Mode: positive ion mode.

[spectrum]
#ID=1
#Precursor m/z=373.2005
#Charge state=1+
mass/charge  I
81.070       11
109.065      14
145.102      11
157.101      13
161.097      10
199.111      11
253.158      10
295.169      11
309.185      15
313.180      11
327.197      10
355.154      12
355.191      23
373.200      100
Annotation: The ion is C22H29O5+. Confidence 0.99. tR 557 s.
Fragment ions: m/z 81.070 C6H9+ | m/z 109.065 C7H9O+ | m/z 145.102 C11H13+ | m/z 157.101 C12H13+ | m/z 161.097 C11H13O+ | m/z 199.111 C14H15O+ | m/z 253.158 C18H21O+ | m/z 295.169 C20H23O2+ (C2H6O3 lost) | m/z 309.185 C21H25O2+ (CH2O2 + H2O lost) | m/z 313.180 C20H25O3+ (C2H4O2 lost) | m/z 355.191 C22H27O4+ (H2O lost) | m/z 373.200 C22H29O5+ precursor

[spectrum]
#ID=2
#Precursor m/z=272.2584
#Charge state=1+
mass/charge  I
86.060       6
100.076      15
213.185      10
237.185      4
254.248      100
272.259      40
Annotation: The ion is C16H34NO2+. Confidence 1.00. tR 542 s.
Fragment ions: m/z 86.060 C4H8NO+ | m/z 100.076 C5H10NO+ | m/z 213.185 C13H25O2+ (C3H9N lost) | m/z 254.248 C16H32NO+ (H2O lost) | m/z 272.259 C16H34NO2+ precursor

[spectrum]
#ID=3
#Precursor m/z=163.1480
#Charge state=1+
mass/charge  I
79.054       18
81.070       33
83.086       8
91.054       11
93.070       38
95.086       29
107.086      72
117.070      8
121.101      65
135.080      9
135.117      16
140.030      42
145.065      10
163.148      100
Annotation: The ion is C12H19+. Possibly formed in the source. Confidence 1.00. tR 548 s.
Fragment ions: m/z 79.054 C6H7+ (C6H12 lost) | m/z 81.070 C6H9+ (C6H10 lost) | m/z 83.086 C6H11+ (C6H8 lost) | m/z 91.054 C7H7+ (C5H12 lost) | m/z 93.070 C7H9+ (C5H10 lost) | m/z 95.086 C7H11+ (C5H8 lost) | m/z 107.086 C8H11+ (C4H8 lost) | m/z 121.101 C9H13+ (C3H6 lost) | m/z 135.117 C10H15+ (C2H4 lost) | m/z 163.148 C12H19+ precursor

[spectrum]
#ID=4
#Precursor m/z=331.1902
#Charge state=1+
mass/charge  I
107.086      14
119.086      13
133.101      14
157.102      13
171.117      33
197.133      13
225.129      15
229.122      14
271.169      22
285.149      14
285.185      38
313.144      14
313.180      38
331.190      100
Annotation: The ion is C20H27O4+. Confidence 1.00. tR 547 s.
Fragment ions: m/z 107.086 C8H11+ | m/z 119.086 C9H11+ | m/z 133.101 C10H13+ | m/z 157.102 C12H13+ | m/z 171.117 C13H15+ | m/z 197.133 C15H17+ | m/z 229.122 C15H17O2+ | m/z 271.169 C18H23O2+ (C2H4O2 lost) | m/z 285.149 C18H21O3+ (C2H6O lost) | m/z 285.185 C19H25O2+ (CH2O2 lost) | m/z 313.180 C20H25O3+ (H2O lost) | m/z 331.190 C20H27O4+ precursor

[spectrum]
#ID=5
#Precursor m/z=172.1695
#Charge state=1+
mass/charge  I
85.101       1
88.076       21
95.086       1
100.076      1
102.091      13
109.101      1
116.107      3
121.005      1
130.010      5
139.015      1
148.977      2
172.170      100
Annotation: C10H22NO+; most likely C10H21NO as [M+H]+. No structure assigned. Confidence 0.96. tR 543 s.
Fragment ions: m/z 85.101 C6H13+ (C4H9NO lost) | m/z 88.076 C4H10NO+ (C6H12 lost) | m/z 95.086 C7H11+ (C3H11NO lost) | m/z 100.076 C5H10NO+ (C5H12 lost) | m/z 102.091 C5H12NO+ (C5H10 lost) | m/z 109.101 C8H13+ (C2H9NO lost) | m/z 116.107 C6H14NO+ (C4H8 lost) | m/z 172.170 C10H22NO+ precursor
Chance of each structure for C10H21NO [M+H]+: Decanamide, CCCCCCCCCC(N)=O 0.12 | N,N-Dimethyloctanamide, CCCCCCCC(=O)N(C)C 0.07 | other 0.81

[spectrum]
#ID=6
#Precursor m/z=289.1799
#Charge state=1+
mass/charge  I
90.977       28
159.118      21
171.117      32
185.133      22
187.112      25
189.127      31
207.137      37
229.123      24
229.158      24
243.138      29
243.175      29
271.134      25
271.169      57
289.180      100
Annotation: The ion is C18H25O3+. Confidence 1.00. tR 539 s.
Fragment ions: m/z 159.118 C12H15+ | m/z 171.117 C13H15+ | m/z 185.133 C14H17+ | m/z 187.112 C13H15O+ | m/z 189.127 C13H17O+ | m/z 207.137 C13H19O2+ (C5H6O lost) | m/z 229.123 C15H17O2+ (C3H8O lost) | m/z 229.158 C16H21O+ (C2H4O2 lost) | m/z 243.138 C16H19O2+ (C2H6O lost) | m/z 243.175 C17H23O+ (CH2O2 lost) | m/z 271.169 C18H23O2+ (H2O lost) | m/z 289.180 C18H25O3+ precursor

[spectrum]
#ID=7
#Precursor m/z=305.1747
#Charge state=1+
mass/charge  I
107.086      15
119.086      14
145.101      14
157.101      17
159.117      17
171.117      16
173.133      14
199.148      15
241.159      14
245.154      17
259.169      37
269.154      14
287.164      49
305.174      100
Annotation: Level 3: related to the [M+H]+ ion of parthenolide, C=C1C(=O)OC2C1CCC(C)=CCCC1(C)OC21, with +C3H4O (+56.0262 Da). That gives C18H24O4 ([M+H]+). The scaffold is a hypothesis. tR 538 s.
Fragment ions: m/z 107.086 C8H11+ | m/z 119.086 C9H11+ | m/z 145.101 C11H13+ | m/z 157.101 C12H13+ | m/z 159.117 C12H15+ | m/z 171.117 C13H15+ | m/z 241.159 C17H21O+ (CH2O2 + H2O lost) | m/z 245.154 C16H21O2+ (C2H4O2 lost) | m/z 259.169 C17H23O2+ (CH2O2 lost) | m/z 269.154 C18H21O2+ (2 H2O lost) | m/z 287.164 C18H23O3+ (H2O lost) | m/z 305.174 C18H25O4+ precursor

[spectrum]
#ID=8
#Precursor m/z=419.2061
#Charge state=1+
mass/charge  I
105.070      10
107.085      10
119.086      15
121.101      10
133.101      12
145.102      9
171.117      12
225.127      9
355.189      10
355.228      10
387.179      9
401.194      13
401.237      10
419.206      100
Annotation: The ion is C23H31O7+. Confidence 0.98. tR 541 s.
Fragment ions: m/z 105.070 C8H9+ | m/z 107.085 C8H11+ | m/z 119.086 C9H11+ | m/z 121.101 C9H13+ | m/z 133.101 C10H13+ | m/z 145.102 C11H13+ | m/z 171.117 C13H15+ | m/z 225.127 C16H17O+ | m/z 419.206 C23H31O7+ precursor

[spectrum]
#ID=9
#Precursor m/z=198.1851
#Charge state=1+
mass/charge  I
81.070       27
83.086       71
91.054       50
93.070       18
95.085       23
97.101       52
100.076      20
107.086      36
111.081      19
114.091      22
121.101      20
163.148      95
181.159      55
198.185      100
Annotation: Level 3: related to the [M+H-H2O]+ ion of 3-hydroxylauric acid, CCCCCCCCCC(O)CC(=O)O, with +HN -O (-0.9840 Da). That gives C12H24NO+. Suggests O replaced by NH (such as acid to amide). The link is tentative. tR 549 s.
Fragment ions: m/z 81.070 C6H9+ | m/z 83.086 C6H11+ | m/z 93.070 C7H9+ | m/z 95.085 C7H11+ | m/z 97.101 C7H13+ | m/z 100.076 C5H10NO+ (C7H14 lost) | m/z 107.086 C8H11+ (C4H13NO lost) | m/z 111.081 C7H11O+ (C5H13N lost) | m/z 114.091 C6H12NO+ (C6H12 lost) | m/z 121.101 C9H13+ (C3H11NO lost) | m/z 163.148 C12H19+ (H2O + NH3 lost) | m/z 181.159 C12H21O+ (NH3 lost) | m/z 198.185 C12H24NO+ precursor

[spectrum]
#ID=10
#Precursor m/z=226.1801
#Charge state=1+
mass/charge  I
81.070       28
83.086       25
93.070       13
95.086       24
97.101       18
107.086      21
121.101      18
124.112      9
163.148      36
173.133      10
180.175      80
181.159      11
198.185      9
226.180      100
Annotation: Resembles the [M+H-H2O]+ spectrum of Brassylic acid (O=C(O)CCCCCCCCCCCC(=O)O, m/z 227.1642); the precursor differs by +HN -O. Ion formula C13H24NO2+. Most simply O replaced by NH (such as acid to amide), position undetermined. The link is tentative. tR 548 s.
Fragment ions: m/z 81.070 C6H9+ | m/z 83.086 C6H11+ | m/z 93.070 C7H9+ | m/z 95.086 C7H11+ | m/z 97.101 C7H13+ | m/z 107.086 C8H11+ | m/z 121.101 C9H13+ | m/z 124.112 C8H14N+ | m/z 163.148 C12H19+ (CH5NO2 lost) | m/z 173.133 C13H17+ (2 H2O + NH3 lost) | m/z 180.175 C12H22N+ (CH2O2 lost) | m/z 181.159 C12H21O+ (CH3NO lost) | m/z 226.180 C13H24NO2+ precursor

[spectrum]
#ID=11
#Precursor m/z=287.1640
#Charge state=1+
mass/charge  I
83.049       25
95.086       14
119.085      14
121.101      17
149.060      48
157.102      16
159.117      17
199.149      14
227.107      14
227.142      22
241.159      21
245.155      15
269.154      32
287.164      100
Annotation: The ion is C18H23O3+. Confidence 1.00. tR 555 s.
Fragment ions: m/z 83.049 C5H7O+ | m/z 95.086 C7H11+ | m/z 119.085 C9H11+ | m/z 121.101 C9H13+ | m/z 149.060 C9H9O2+ | m/z 157.102 C12H13+ | m/z 159.117 C12H15+ | m/z 199.149 C15H19+ (C3H4O3 lost) | m/z 227.107 C15H15O2+ (C3H8O lost) | m/z 241.159 C17H21O+ (CH2O2 lost) | m/z 245.155 C16H21O2+ (C2H2O lost) | m/z 269.154 C18H21O2+ (H2O lost) | m/z 287.164 C18H23O3+ precursor

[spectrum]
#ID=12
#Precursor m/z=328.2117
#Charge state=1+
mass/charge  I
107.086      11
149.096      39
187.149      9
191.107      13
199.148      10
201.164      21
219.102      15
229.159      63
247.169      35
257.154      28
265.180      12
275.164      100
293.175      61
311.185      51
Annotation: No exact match. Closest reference: Isolactarorufin, CC1(C)CC2C(C1)C(C)(O)C13CC1(COC3=O)C2O ([M+NH4]+ 284.1856), shifted by +44.0262 (+C2H4O). Likely C17H26O5, observed as [M+NH4]+. The link is tentative. tR 541 s.
Fragment ions: m/z 107.086 C8H11+ | m/z 149.096 C10H13O+ | m/z 229.159 C16H21O+ (CH9NO4 lost) | m/z 247.169 C16H23O2+ (CH7NO3 lost) | m/z 257.154 C17H21O2+ (H9NO3 lost) | m/z 265.180 C16H25O3+ (CH5NO2 lost) | m/z 275.164 C17H23O3+ (2 H2O + NH3 lost) | m/z 293.175 C17H25O4+ (H2O + NH3 lost) | m/z 311.185 C17H27O5+ (NH3 lost)

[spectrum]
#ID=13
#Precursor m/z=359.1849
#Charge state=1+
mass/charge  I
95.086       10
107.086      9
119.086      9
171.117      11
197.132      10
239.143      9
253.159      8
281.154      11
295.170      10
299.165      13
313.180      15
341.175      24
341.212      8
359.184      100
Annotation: The ion is C21H27O5+. Confidence 1.00. tR 535 s.
Fragment ions: m/z 95.086 C7H11+ | m/z 107.086 C8H11+ | m/z 119.086 C9H11+ | m/z 171.117 C13H15+ | m/z 197.132 C15H17+ | m/z 239.143 C17H19O+ | m/z 253.159 C18H21O+ | m/z 281.154 C19H21O2+ (C2H6O3 lost) | m/z 295.170 C20H23O2+ (CH2O2 + H2O lost) | m/z 299.165 C19H23O3+ (C2H4O2 lost) | m/z 313.180 C20H25O3+ (CH2O2 lost) | m/z 341.175 C21H25O4+ (H2O lost) | m/z 359.184 C21H27O5+ precursor

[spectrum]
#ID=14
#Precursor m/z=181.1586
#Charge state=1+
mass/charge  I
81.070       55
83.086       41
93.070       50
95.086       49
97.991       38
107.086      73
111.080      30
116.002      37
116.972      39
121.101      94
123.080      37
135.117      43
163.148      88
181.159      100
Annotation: The ion is C12H21O+. Confidence 1.00. May be an in-source fragment of scan 9. tR 550 s.
Fragment ions: m/z 81.070 C6H9+ | m/z 83.086 C6H11+ (C6H10O lost) | m/z 93.070 C7H9+ (C5H12O lost) | m/z 95.086 C7H11+ (C5H10O lost) | m/z 107.086 C8H11+ (C4H10O lost) | m/z 111.080 C7H11O+ (C5H10 lost) | m/z 121.101 C9H13+ (C3H8O lost) | m/z 123.080 C8H11O+ (C4H10 lost) | m/z 135.117 C10H15+ (C2H6O lost) | m/z 163.148 C12H19+ (H2O lost) | m/z 181.159 C12H21O+ precursor

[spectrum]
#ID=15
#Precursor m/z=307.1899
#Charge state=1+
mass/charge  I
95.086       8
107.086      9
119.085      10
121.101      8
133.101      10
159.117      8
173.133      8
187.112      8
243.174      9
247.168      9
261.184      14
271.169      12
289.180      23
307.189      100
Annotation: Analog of parthenolide (C=C1C(=O)OC2C1CCC(C)=CCCC1(C)OC21); mass difference +58.0419, +C3H6O. Ion C18H27O4+, neutral C18H26O4. The link is tentative. tR 558 s.
Fragment ions: m/z 95.086 C7H11+ | m/z 107.086 C8H11+ | m/z 119.085 C9H11+ | m/z 121.101 C9H13+ | m/z 133.101 C10H13+ | m/z 159.117 C12H15+ | m/z 187.112 C13H15O+ | m/z 243.174 C17H23O+ (CH2O2 + H2O lost) | m/z 261.184 C17H25O2+ (CH2O2 lost) | m/z 271.169 C18H23O2+ (2 H2O lost) | m/z 289.180 C18H25O3+ (H2O lost) | m/z 307.189 C18H27O4+ precursor

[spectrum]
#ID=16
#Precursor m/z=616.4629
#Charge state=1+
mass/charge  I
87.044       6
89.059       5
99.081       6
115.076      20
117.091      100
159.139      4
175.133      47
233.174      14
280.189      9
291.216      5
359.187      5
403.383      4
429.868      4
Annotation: PPG (10), CC(O)COC(C)COC(C)COC(C)COC(C)COC(C)COC(C)COC(C)COC(C)COC(C)CO or a close isomer (C30H62O11, [M+NH4]+). Class: Organooxygen compounds. Confidence 0.93. tR 551 s.
Fragment ions: m/z 87.044 C4H7O2+ | m/z 89.059 C4H9O2+ | m/z 99.081 C6H11O+ | m/z 115.076 C6H11O2+ | m/z 117.091 C6H13O2+ | m/z 159.139 C9H19O2+ | m/z 175.133 C9H19O3+ | m/z 233.174 C12H25O4+
Chance of each structure for C30H62O11 [M+NH4]+: PPG (10), CC(O)COC(C)COC(C)COC(C)COC(C)COC(C)COC(C)COC(C)COC(C)COC(C)CO 0.47 | CC(O)COC(C)COC(C)COC(C)COC(C)COCC(C)OCC(C)OCC(C)OCC(C)OCC(C)O 0.10 | other 0.43

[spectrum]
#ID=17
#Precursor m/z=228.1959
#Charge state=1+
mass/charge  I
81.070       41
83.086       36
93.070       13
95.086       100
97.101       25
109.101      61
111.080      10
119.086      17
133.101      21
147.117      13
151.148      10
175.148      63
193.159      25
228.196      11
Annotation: The ion is C13H26NO2+. Class: Fatty Acyls. Confidence 1.00. tR 560 s.
Fragment ions: m/z 81.070 C6H9+ | m/z 83.086 C6H11+ | m/z 93.070 C7H9+ | m/z 95.086 C7H11+ | m/z 97.101 C7H13+ | m/z 109.101 C8H13+ | m/z 111.080 C7H11O+ | m/z 119.086 C9H11+ | m/z 133.101 C10H13+ (C3H13NO2 lost) | m/z 147.117 C11H15+ (C2H11NO2 lost) | m/z 151.148 C11H19+ (C2H7NO2 lost) | m/z 175.148 C13H19+ (2 H2O + NH3 lost) | m/z 193.159 C13H21O+ (H2O + NH3 lost) | m/z 228.196 C13H26NO2+ precursor

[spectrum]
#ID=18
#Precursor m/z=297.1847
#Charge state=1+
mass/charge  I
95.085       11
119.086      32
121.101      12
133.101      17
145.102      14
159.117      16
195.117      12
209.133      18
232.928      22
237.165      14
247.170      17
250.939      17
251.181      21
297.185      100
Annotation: The ion is C20H25O2+. Confidence 0.98. tR 550 s.
Fragment ions: m/z 95.085 C7H11+ | m/z 119.086 C9H11+ | m/z 121.101 C9H13+ | m/z 133.101 C10H13+ | m/z 145.102 C11H13+ | m/z 159.117 C12H15+ | m/z 195.117 C15H15+ | m/z 209.133 C16H17+ (C4H8O2 lost) | m/z 247.170 C16H23O2+ (C4H2 lost) | m/z 297.185 C20H25O2+ precursor

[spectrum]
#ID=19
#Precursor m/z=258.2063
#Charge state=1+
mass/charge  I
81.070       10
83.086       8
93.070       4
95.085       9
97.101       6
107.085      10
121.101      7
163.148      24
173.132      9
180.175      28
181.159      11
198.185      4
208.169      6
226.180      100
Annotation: The ion is C14H28NO3+. Class: Fatty Acyls. Confidence 1.00. tR 549 s.
Fragment ions: m/z 81.070 C6H9+ | m/z 83.086 C6H11+ | m/z 93.070 C7H9+ | m/z 95.085 C7H11+ | m/z 97.101 C7H13+ | m/z 107.085 C8H11+ | m/z 121.101 C9H13+ | m/z 163.148 C12H19+ (C2H9NO3 lost) | m/z 173.132 C13H17+ (CH11NO3 lost) | m/z 180.175 C12H22N+ (C2H6O3 lost) | m/z 181.159 C12H21O+ (C2H7NO2 lost) | m/z 198.185 C12H24NO+ (C2H4O2 lost) | m/z 208.169 C13H22NO+ (CH6O2 lost) | m/z 226.180 C13H24NO2+ (CH4O lost)

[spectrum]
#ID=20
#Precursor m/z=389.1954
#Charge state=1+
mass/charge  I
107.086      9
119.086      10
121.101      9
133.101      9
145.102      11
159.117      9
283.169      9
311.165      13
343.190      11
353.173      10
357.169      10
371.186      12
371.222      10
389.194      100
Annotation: The ion is C22H29O6+. Confidence 1.00. tR 557 s.
Fragment ions: m/z 107.086 C8H11+ | m/z 119.086 C9H11+ | m/z 121.101 C9H13+ | m/z 133.101 C10H13+ | m/z 145.102 C11H13+ | m/z 159.117 C12H15+ | m/z 283.169 C19H23O2+ | m/z 311.165 C20H23O3+ (C2H6O3 lost) | m/z 343.190 C21H27O4+ (CH2O2 lost) | m/z 357.169 C21H25O5+ (CH4O lost) | m/z 371.186 C22H27O5+ (H2O lost) | m/z 389.194 C22H29O6+ precursor

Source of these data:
Source given for the study: environmental samples
Instrument: Q Exactive
Method: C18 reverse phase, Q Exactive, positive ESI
Extract: solid phase extraction (PPL), methanol
Material: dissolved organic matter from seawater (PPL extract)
Project: Lab ETNP 2017 and 2018
Accession: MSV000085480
